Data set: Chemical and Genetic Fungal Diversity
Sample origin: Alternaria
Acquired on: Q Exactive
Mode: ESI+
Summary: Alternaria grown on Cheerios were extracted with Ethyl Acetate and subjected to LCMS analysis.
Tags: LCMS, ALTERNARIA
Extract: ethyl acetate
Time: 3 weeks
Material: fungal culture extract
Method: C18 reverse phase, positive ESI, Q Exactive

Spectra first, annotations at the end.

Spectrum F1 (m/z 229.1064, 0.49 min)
above 50% of base peak: [109.1010 [C8H13+] 141.0544 [C7H9O3+ (loss of C4H8O2)] 211.0955 [C11H15O4+ (loss of H2O)]]
15-50%: [67.0542 [C5H7+] 71.0490 [C4H7O+] 81.0697 [C6H9+] 95.0853 [C7H11+] 97.0647 [C6H9O+] 109.0646 [C7H9O+] 116.0705 125.0595 [C7H9O2+] 139.0752 [C8H11O2+ (loss of C3H6O3)] 151.0865 155.0697 [C8H11O3+ (loss of C3H6O2)] 165.0906 [C10H13O2+ (loss of CH2O2 + H2O)] 173.1171 [C9H17O3+ (loss of C2O2)] 193.0838]
4-15%: [57.0337 [C3H5O+] 123.0438 [C7H7O2+] 147.1165 151.0389 [C8H7O3+ (loss of C3H10O2)] 183.1001]
Spectrum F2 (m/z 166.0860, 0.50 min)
above 50% of base peak: [120.0805 [C8H10N+ (loss of CH2O2)]]
15-50%: [84.9595]
4-15%: [121.0838 166.0848 [C9H12NO2+ (precursor)]]
below 4%: [79.0541 [C6H7+ (loss of C3H5NO2)] 81.0697 93.0697 [C7H9+ (loss of C2H3NO2)] 102.9700 103.0539 [C8H7+ (loss of CH5NO2)] 107.0489 [C7H7O+ (loss of C2H5NO)] 119.0853 120.9805 121.0645 131.0489 [C9H7O+ (loss of H2O + NH3)] 138.0546 149.0593 [C9H9O2+ (loss of NH3)]]
Spectrum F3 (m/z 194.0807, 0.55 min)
above 50% of base peak: [135.0438 [C8H7O2+ (loss of C2H5NO)] 137.0594 [C8H9O2+ (loss of C2H3NO)]]
15-50%: [81.0697 [C6H9+] 107.0489 [C7H7O+ (loss of C3H5NO2)] 109.0646 [C7H9O+ (loss of C3H3NO2)] 178.0858]
4-15%: [79.0541 [C6H7+] 89.0595 [C4H9O2+] 95.0853 [C7H11+ (loss of C3HNO3)] 105.0697 [C8H9+ (loss of C2H3NO3)] 113.9634 123.0802 [C8H11O+ (loss of C2HNO2)] 133.0646 [C9H9O+ (loss of CH3NO2)] 150.0911 [C9H12NO+ (loss of CO2)] 151.0751 [C9H11O2+ (loss of HNCO)] 153.0543 [C8H9O3+ (loss of C2H3N)] 161.0592 179.0698]
below 4%: [112.0754 122.0962 123.0437 136.0390]
Spectrum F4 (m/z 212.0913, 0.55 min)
above 50% of base peak: [57.0700 [C4H9+]]
15-50%: [85.0646 [C5H9O+] 151.0728 165.0655 170.0805 [C8H12NO3+ (loss of C2H2O)]]
4-15%: [70.0650 [C4H8N+] 81.0697 [C6H9+] 89.0595 [C4H9O2+] 95.0853 [C7H11+] 125.0594 [C7H9O2+ (loss of C3H5NO2)] 128.0339 [C5H6NO3+ (loss of C5H8O)] 132.0567 137.0594 [C8H9O2+ (loss of C2H5NO2)] 140.0338 [C6H6NO3+ (loss of C4H8O)] 152.0698 [C8H10NO2+ (loss of C2H4O2)] 153.0542 [C8H9O3+ (loss of C2H5NO)] 156.0651 [C7H10NO3+ (loss of C3H4O)] 169.0854 [C9H13O3+ (loss of HNCO)] 194.0802 [C10H12NO3+ (loss of H2O)] 195.0631 195.0758 212.0899 [C10H14NO4+ (precursor)]]
Spectrum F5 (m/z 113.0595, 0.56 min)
above 50% of base peak: [71.0490 [C4H7O+ (loss of C2H2O)] 113.0594 [C6H9O2+ (precursor)]]
15-50%: [67.0542 [C5H7+ (loss of CH2O2)] 69.0334 [C4H5O+ (loss of C2H4O)] 72.9370 95.0489 [C6H7O+ (loss of H2O)]]
4-15%: [68.0495 69.0698 [C5H9+ (loss of CO2)] 70.0287 85.0646 [C5H9O+ (loss of CO)] 90.9475 96.0077 96.0806]
below 4%: [57.0337 [C3H5O+ (loss of C3H4O)] 57.0700 [C4H9+ (loss of C2O2)] 65.0386 70.0651 72.0524 79.0541 85.0282 95.0854 108.9579]
Spectrum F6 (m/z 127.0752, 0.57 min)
above 50% of base peak: [81.0333 [C5H5O+ (loss of C2H6O)] 81.0697 [C6H9+ (loss of CH2O2)]]
15-50%: [57.0337 [C3H5O+ (loss of C4H6O)] 79.0541 [C6H7+ (loss of CH4O2)] 109.0282 109.0646 [C7H9O+ (loss of H2O)] 127.0735]
4-15%: [53.0388 [C4H5+ (loss of C3H6O2)] 67.0542 [C5H7+ (loss of C2H4O2)] 82.0730 83.0489 [C5H7O+ (loss of C2H4O)] 85.0282 [C4H5O2+ (loss of C3H6)] 85.0646 [C5H9O+ (loss of C2H2O)] 99.0803 [C6H11O+ (loss of CO)]]
below 4%: [55.0544 69.0334 71.0490 82.0366 82.0651 99.0438 110.0315 110.0679]
Spectrum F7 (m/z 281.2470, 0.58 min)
above 50% of base peak: [69.0698 [C5H9+] 81.0697 [C6H9+] 83.0854 [C6H11+] 95.0853 [C7H11+] 97.1010 [C7H13+] 245.2259 [C18H29+ (loss of 2 H2O)] 263.2365 [C18H31O+ (loss of H2O)]]
15-50%: [55.0544 [C4H7+] 57.0701 [C4H9+] 67.0542 [C5H7+] 107.0853 [C8H11+] 109.1010 [C8H13+] 111.1166 [C8H15+] 119.0853 [C9H11+] 121.1009 123.1166 [C9H15+] 133.1009 [C10H13+] 135.1165 [C10H15+] 136.0754 147.1165 [C11H15+] 149.1322 [C11H17+] 161.1321]
Spectrum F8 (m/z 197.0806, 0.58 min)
above 50% of base peak: [137.0594 [C8H9O2+ (loss of C2H4O2)] 197.0804 [C10H13O4+ (precursor)]]
15-50%: [81.0697 [C6H9+] 109.0645 [C7H9O+ (loss of C3H4O3)] 125.0230 [C6H5O3+ (loss of C4H8O)] 135.0437 [C8H7O2+ (loss of C2H6O2)] 139.0386 [C7H7O3+ (loss of C3H6O)] 142.0495 153.0906 [C9H13O2+ (loss of CO2)] 181.0854]
4-15%: [79.0540 [C6H7+] 97.0282 [C5H5O2+] 105.0696 [C8H9+ (loss of C2H4O4)] 107.0488 [C7H7O+ (loss of C3H6O3)] 111.0801 [C7H11O+ (loss of C3H2O3)] 115.0387 [C5H7O3+ (loss of C5H6O)] 125.0594 [C7H9O2+ (loss of C3H4O2)] 133.0646 [C9H9O+ (loss of CH2O2 + H2O)] 139.0750 [C8H11O2+ (loss of C2H2O2)] 151.0750 [C9H11O2+ (loss of CH2O2)] 179.0697 [C10H11O3+ (loss of H2O)] 180.1014]
Spectrum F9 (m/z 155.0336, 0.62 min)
above 50% of base peak: [81.0333 [C5H5O+ (loss of C2H2O3)] 109.0282 [C6H5O2+ (loss of CH2O2)]]
4-15%: [53.0388 [C4H5+] 71.0126 [C3H3O2+ (loss of C4H4O2)] 110.0314 113.9634 127.0387 [C6H7O3+ (loss of CO)] 137.0230 [C7H5O3+ (loss of H2O)] 155.0334 [C7H7O4+ (precursor)]]
below 4%: [72.9370]
Spectrum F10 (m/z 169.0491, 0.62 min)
above 50% of base peak: [169.0491 [C8H9O4+ (precursor)]]
15-50%: [81.0334 [C5H5O+ (loss of C3H4O3)] 109.0282 [C6H5O2+ (loss of C2H4O2)] 123.0438 [C7H7O2+ (loss of CH2O2)]]
4-15%: [53.0388 [C4H5+] 67.0542 [C5H7+] 79.0541 [C6H7+ (loss of C2H2O4)] 81.0697 [C6H9+ (loss of C2O4)] 95.0489 [C6H7O+ (loss of C2H2O3)] 95.0854 107.0490 [C7H7O+ (loss of CH2O3)] 109.0646 123.0801 127.0387 [C6H7O3+ (loss of C2H2O)] 128.9505 133.0756 137.0231 [C7H5O3+ (loss of CH4O)] 141.0544 [C7H9O3+ (loss of CO)] 146.9610 151.0387 [C8H7O3+ (loss of H2O)] 151.0747 151.0864]
Spectrum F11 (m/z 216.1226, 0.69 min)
above 50% of base peak: [199.0960 [C10H15O4+ (loss of NH3)]]
15-50%: [93.0697 [C7H9+] 95.0489 [C6H7O+] 109.0645 [C7H9O+] 109.1010 [C8H13+] 119.0853 [C9H11+ (loss of CH7NO4)] 135.0801 [C9H11O+ (loss of CH7NO3)] 137.0958 [C9H13O+ (loss of CH5NO3)] 153.0906 [C9H13O2+ (loss of CH5NO2)] 155.0335 163.0749 [C10H11O2+ (loss of 2 H2O + NH3)] 165.0906 181.0855 [C10H13O3+ (loss of H2O + NH3)] 201.1117]
4-15%: [67.0542 [C5H7+] 91.0540 [C7H7+] 95.0853 [C7H11+] 107.0853 [C8H11+] 123.0801 [C8H11O+ (loss of C2H7NO3)] 147.0802 151.0749 [C9H11O2+ (loss of CH7NO2)] 183.1012]
Spectrum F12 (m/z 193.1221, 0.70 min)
above 50% of base peak: [71.0490 [C4H7O+]]
15-50%: [175.1112 [C12H15O+ (loss of H2O)] 193.1218 [C12H17O2+ (precursor)]]
4-15%: [79.0540 [C6H7+] 81.0697 [C6H9+] 91.0540 [C7H7+] 93.0697 [C7H9+] 95.0853 [C7H11+ (loss of C5H6O2)] 105.0696 [C8H9+ (loss of C4H8O2)] 119.0852 [C9H11+ (loss of C3H6O2)] 123.0801 [C8H11O+ (loss of C4H6O)] 133.0645 [C9H9O+ (loss of C3H8O)] 133.1008 [C10H13+ (loss of C2H4O2)] 137.0594 [C8H9O2+ (loss of C4H8)] 147.0800 [C10H11O+ (loss of C2H6O)] 147.1164 [C11H15+ (loss of CH2O2)] 149.0957 [C10H13O+ (loss of C2H4O)] 151.0750 [C9H11O2+ (loss of C3H6)] 165.0905 [C10H13O2+ (loss of C2H4)] 174.0544 175.0746]
below 4%: [109.0645]
Spectrum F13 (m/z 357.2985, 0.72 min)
above 50% of base peak: [71.0490 [C4H7O+] 81.0697 [C6H9+] 83.0854 [C6H11+] 95.0853 [C7H11+] 121.0645 [C8H9O+] 121.1009 135.1166 [C10H15+] 247.2416 [C18H31+] 265.2521 [C18H33O+ (loss of C3H8O3)] 339.2889 [C21H39O3+ (loss of H2O)]]
15-50%: [55.0544 [C4H7+] 57.0701 [C4H9+] 67.0542 [C5H7+] 69.0698 [C5H9+] 79.0541 [C6H7+] 93.0697 [C7H9+] 97.1011 [C7H13+] 107.0853 [C8H11+] 109.1010 [C8H13+] 149.1318 [C11H17+] 175.1112 [C12H15O+] 273.0412]
Spectrum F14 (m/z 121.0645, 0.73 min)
above 50% of base peak: [91.0540 [C7H7+ (loss of CH2O)] 93.0697 [C7H9+ (loss of CO)] 121.0645 [C8H9O+ (precursor)]]
15-50%: [95.0489 [C6H7O+ (loss of C2H2)] 105.0697]
4-15%: [53.0388 [C4H5+ (loss of C4H4O)] 55.0181 [C3H3O+ (loss of C5H6)] 79.0541 [C6H7+ (loss of C2H2O)] 103.0540 [C8H7+ (loss of H2O)]]
below 4%: [65.0386 92.0493 92.0574 93.0333 94.0730 105.0447]
Spectrum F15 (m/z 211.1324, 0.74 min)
above 50% of base peak: [57.0701 [C4H9+] 71.0491 [C4H7O+] 109.0646 [C7H9O+] 151.1114 [C10H15O+ (loss of C2H4O2)] 193.1220 [C12H17O2+ (loss of H2O)]]
15-50%: [81.0697 [C6H9+] 85.0646 [C5H9O+] 95.0489 [C6H7O+] 95.0853 [C7H11+] 105.0697 [C8H9+] 123.0802 [C8H11O+ (loss of C4H8O2)] 133.0646 [C9H9O+ (loss of C3H10O2)] 133.1009 [C10H13+ (loss of C2H6O3)] 137.0595 [C8H9O2+ (loss of C4H10O)] 147.1165 [C11H15+ (loss of CH2O2 + H2O)] 149.0958 [C10H13O+ (loss of C2H6O2)] 165.0543 169.0855 [C9H13O3+ (loss of C3H6)] 170.0806 175.1114 [C12H15O+ (loss of 2 H2O)]]
4-15%: [119.0853 [C9H11+ (loss of C3H8O3)] 211.1326 [C12H19O3+ (precursor)]]
Spectrum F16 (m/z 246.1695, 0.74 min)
above 50% of base peak: [71.0491 [C4H7O+] 121.0646 [C8H9O+]]
15-50%: [175.1114 [C12H15O+ (loss of H9NO3)] 193.1220 [C12H17O2+ (loss of 2 H2O + NH3)]]
4-15%: [81.0697 [C6H9+] 91.0540 [C7H7+] 93.0698 [C7H9+] 95.0489 [C6H7O+] 95.0853 [C7H11+] 105.0697 [C8H9+] 109.0646 [C7H9O+] 121.1009 123.0801 [C8H11O+] 133.1009 [C10H13+] 139.0750 147.1164 [C11H15+ (loss of CH9NO4)] 149.0959 [C10H13O+ (loss of C2H11NO3)] 151.0731 151.1114 [C10H15O+ (loss of C2H9NO3)] 165.0880 195.0987 205.0814]
Spectrum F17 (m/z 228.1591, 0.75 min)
above 50% of base peak: [71.0490 [C4H7O+]]
15-50%: [121.0645 [C8H9O+] 123.0801 [C8H11O+] 175.1113 [C12H15O+ (loss of 2 H2O + NH3)] 193.1220 [C12H17O2+ (loss of H2O + NH3)] 228.1588 [C12H22NO3+ (precursor)]]
4-15%: [67.0542 [C5H7+] 81.0696 [C6H9+] 86.0962 93.0697 [C7H9+] 95.0853 [C7H11+] 105.0697 [C8H9+] 109.1010 [C8H13+] 116.0703 147.1164 [C11H15+ (loss of CH7NO3)] 149.0957 [C10H13O+ (loss of C2H9NO2)] 163.9400 181.9503 211.1106]
below 4%: [95.0489 141.1017 210.1115]
Spectrum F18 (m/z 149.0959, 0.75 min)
above 50% of base peak: [149.0958 [C10H13O+ (precursor)]]
15-50%: [107.0490 [C7H7O+ (loss of C3H6)]]
4-15%: [79.0541 [C6H7+ (loss of C4H6O)] 81.0334 [C5H5O+ (loss of C5H8)] 91.0540 [C7H7+ (loss of C3H6O)] 93.0698 [C7H9+ (loss of C3H4O)] 105.0697 [C8H9+ (loss of C2H4O)] 107.0853 [C8H11+ (loss of C2H2O)] 121.0648 [C8H9O+ (loss of C2H4)] 121.1010 131.0853 [C10H11+ (loss of H2O)]]
below 4%: [55.0180 [C3H3O+ (loss of C7H10)] 55.0545 [C4H7+ (loss of C6H6O)] 69.0334 [C4H5O+ (loss of C6H8)] 81.0698 [C6H9+ (loss of C4H4O)] 95.0491 [C6H7O+ (loss of C4H6)] 103.0541 [C8H7+ (loss of C2H6O)] 106.0731 119.0854 [C9H11+ (loss of CH2O)] 120.0568 [C8H8O+•] 121.0282 131.0490]
Spectrum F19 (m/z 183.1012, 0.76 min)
above 50% of base peak: [183.1012 [C10H15O3+ (precursor)]]
15-50%: [123.0438 [C7H7O2+ (loss of C3H8O)]]
4-15%: [95.0489 [C6H7O+ (loss of C4H8O2)] 111.0438 [C6H7O2+ (loss of C4H8O)] 113.9634 119.0853 [C9H11+ (loss of CH2O2 + H2O)] 123.0801 [C8H11O+ (loss of C2H4O2)] 125.0594 [C7H9O2+ (loss of C3H6O)] 137.0958 [C9H13O+ (loss of CH2O2)] 139.0751 [C8H11O2+ (loss of C2H4O)] 165.0905 [C10H13O2+ (loss of H2O)] 167.0699 [C9H11O3+ (loss of CH4)]]
below 4%: [55.0544 [C4H7+] 67.0542 [C5H7+] 79.0541 [C6H7+] 83.0489 [C5H7O+] 93.0697 [C7H9+ (loss of C3H6O3)] 95.0853 [C7H11+ (loss of C3H4O3)] 109.1010 [C8H13+ (loss of C2H2O3)] 131.9740 147.0803 [C10H11O+ (loss of 2 H2O)] 159.9688]
Spectrum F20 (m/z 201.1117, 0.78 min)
above 50% of base peak: [79.0541 [C6H7+] 165.0907 [C10H13O2+ (loss of 2 H2O)] 183.1014 [C10H15O3+ (loss of H2O)] 201.1118 [C10H17O4+ (precursor)]]
15-50%: [93.0697 [C7H9+] 119.0853 [C9H11+ (loss of CH6O4)] 121.1009 123.0438 [C7H7O2+ (loss of C3H10O2)] 137.0959 [C9H13O+ (loss of CH2O2 + H2O)] 141.0543 [C7H9O3+ (loss of C3H8O)] 147.0801 [C10H11O+ (loss of 3 H2O)]]
4-15%: [91.0540 [C7H7+] 95.0490 [C6H7O+] 95.0853 [C7H11+] 109.1010 [C8H13+ (loss of C2H4O4)] 115.0388 [C5H7O3+ (loss of C5H10O)] 121.0645 [C8H9O+ (loss of C2H8O3)] 123.0801 [C8H11O+ (loss of C2H6O3)] 136.0836 154.0942 164.0784 182.0892]
Spectrum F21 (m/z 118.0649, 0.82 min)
above 50% of base peak: [91.0540 [C7H7+ (loss of HCN)] 118.0649 [C8H8N+ (precursor)]]
15-50%: [95.0490 109.0646]
4-15%: [53.0389 [C4H5+ (loss of C4H3N)] 72.0807 107.0489]
below 4%: [55.0181 57.0701 60.0444 105.0446 115.0542]
Spectrum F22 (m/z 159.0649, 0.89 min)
above 50% of base peak: [99.0439 [C5H7O2+ (loss of C2H4O2)]]
15-50%: [71.0491 [C4H7O+ (loss of C3H4O3)] 95.0854 111.0439 [C6H7O2+ (loss of CH4O2)] 113.0594 [C6H9O2+ (loss of CH2O2)] 117.0697 141.0543 [C7H9O3+ (loss of H2O)] 159.0650 [C7H11O4+ (precursor)]]
4-15%: [55.9346 56.9650 67.0543 [C5H7+ (loss of C2H4O4)] 72.0807 81.0697 [C6H9+ (loss of CH2O4)] 83.0489 [C5H7O+ (loss of C2H4O3)] 95.0490 [C6H7O+ (loss of CH2O2 + H2O)] 113.9635 123.0438 [C7H7O2+ (loss of 2 H2O)] 124.0097 128.9505 131.0853 131.9741 146.9610]
Spectrum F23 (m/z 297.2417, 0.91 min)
above 50% of base peak: [67.0542 [C5H7+] 71.0491 [C4H7O+] 71.0855 [C5H11+] 81.0698 [C6H9+] 95.0853 [C7H11+] 99.0803 [C6H11O+] 109.1011 [C8H13+] 121.0646 [C8H9O+] 279.2311 [C18H31O2+ (loss of H2O)]]
15-50%: [69.0698 [C5H9+] 83.0853 [C6H11+] 93.0697 [C7H9+] 97.1010 [C7H13+] 105.0698 [C8H9+] 107.0853 [C8H11+] 121.1009 135.1166 [C10H15+] 147.1165 [C11H15+] 175.1113 193.1219 265.0518 283.0621]
Spectrum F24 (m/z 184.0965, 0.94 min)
above 50% of base peak: [139.0751 [C8H11O2+ (loss of CH3NO)] 184.0972 [C9H14NO3+ (precursor)]]
15-50%: [111.0438 [C6H7O2+ (loss of C3H7NO)] 123.0438 [C7H7O2+ (loss of C2H7NO)] 125.0594 [C7H9O2+ (loss of C2H5NO)] 165.0910 167.0699 [C9H11O3+ (loss of NH3)]]
4-15%: [55.0544 [C4H7+] 67.0542 [C5H7+] 79.0541 [C6H7+] 81.0698 [C6H9+] 83.0489 [C5H7O+] 93.0697 [C7H9+ (loss of C2H5NO3)] 95.0489 [C6H7O+ (loss of C3H7NO2)] 95.0853 [C7H11+ (loss of C2H3NO3)] 97.0646 [C6H9O+ (loss of C3H5NO2)] 119.0853 121.0646 [C8H9O+ (loss of CH5NO2)] 123.0801 [C8H11O+ (loss of CH3NO2)] 137.0958 157.0856 [C8H13O3+ (loss of HCN)] 166.0860 [C9H12NO2+ (loss of H2O)]]
Spectrum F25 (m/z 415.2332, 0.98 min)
above 50% of base peak: [58.0653 [C3H8N+] 312.1696 [C18H22N3O2+]]
15-50%: [171.1490 [C9H19N2O+] 189.1018 [C11H13N2O+] 203.0672 256.1803 [C16H22N3+] 415.2335 [C22H31N4O4+ (precursor)]]
4-15%: [86.0964 [C5H12N+] 115.0862 [C5H11N2O+] 119.0854 132.0806 [C9H10N+] 188.0701 [C11H10NO2+] 199.1437 [C10H19N2O2+] 214.1069 217.0477 217.0966 [C12H13N2O2+] 238.1543 [C12H20N3O2+] 284.1750 [C17H22N3O+] 302.1490 [C16H20N3O3+] 313.1735 330.1802 [C18H24N3O3+ (loss of C4H7NO)] 358.2119 [C20H28N3O3+ (loss of C2H3NO)]]

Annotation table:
F1 (229.1064): Formula only (level 4): C11H16O5, [M+H]+.
F2 (166.0860): Level 3: C9H11NO2 | [M+H]+ | Phenylalanine or isomer | NC(Cc1ccccc1)C(=O)O
F3 (194.0807): Ion formula C10H12NO3+; adduct and structure open.
F4 (212.0913): Ion formula probably C10H14NO4+.
F5 (113.0595): Ion formula C6H9O2+; adduct and structure open.
Structure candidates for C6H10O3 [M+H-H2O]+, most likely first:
  (Hydroxyethyl)methacrylate, C=C(C)C(=O)OCCO, p=14%
  not listed, p=86%
F6 (127.0752): Ion formula C7H11O2+; adduct and structure open.
F7 (281.2470): Ion formula C18H33O2+; adduct and structure open. Likely class: Fatty Acyls.
F8 (197.0806): Ion formula C10H13O4+; adduct and structure open.
F9 (155.0336): Ion formula C7H7O4+; adduct and structure open.
F10 (169.0491): Ion formula C8H9O4+; adduct and structure open.
F11 (216.1226): Ion formula C10H18NO4+; adduct and structure open.
F12 (193.1221): Ion formula C12H17O2+; adduct and structure open.
F13 (357.2985): [M+H]+ of MG 18:1, C21H40O4.
F14 (121.0645): Ion formula C8H9O+; adduct and structure open.
F15 (211.1324): C12H19O3+; most likely C12H18O3 as [M+H]+. No structure assigned.
Structure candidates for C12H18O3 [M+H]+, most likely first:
  Jasmonic acid, CCC=CCC1C(=O)CCC1CC(=O)O, p=8%
  not listed, p=92%
F16 (246.1695): C12H24NO4+; most likely C12H20O4 as [M+NH4]+. No structure assigned.
F17 (228.1591): C12H22NO3+; most likely C12H18O3 as [M+NH4]+. No structure assigned.
F18 (149.0959): Ion formula C10H13O+; adduct and structure open. Possibly an in-source product of F15.
F19 (183.1012): Ion formula C10H15O3+; adduct and structure open.
F20 (201.1117): Ion formula C10H17O4+; adduct and structure open.
F21 (118.0649): Ion formula C8H8N+; adduct and structure open.
F22 (159.0649): C7H11O4+; most likely C7H10O4 as [M+H]+. No structure assigned.
F23 (297.2417): Ion formula C18H33O3+; adduct and structure open.
F24 (184.0965): Ion formula C9H14NO3+; adduct and structure open.
F25 (415.2332): Formula C22H30N4O4, ion [M+H]+. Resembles Tentoxin (CC(C)CC1NC(=O)C(C)N(C)C(=O)CNC(=O)C(=Cc2ccccc2)N(C)C1=O) but not peak for peak; possibly an isomer.
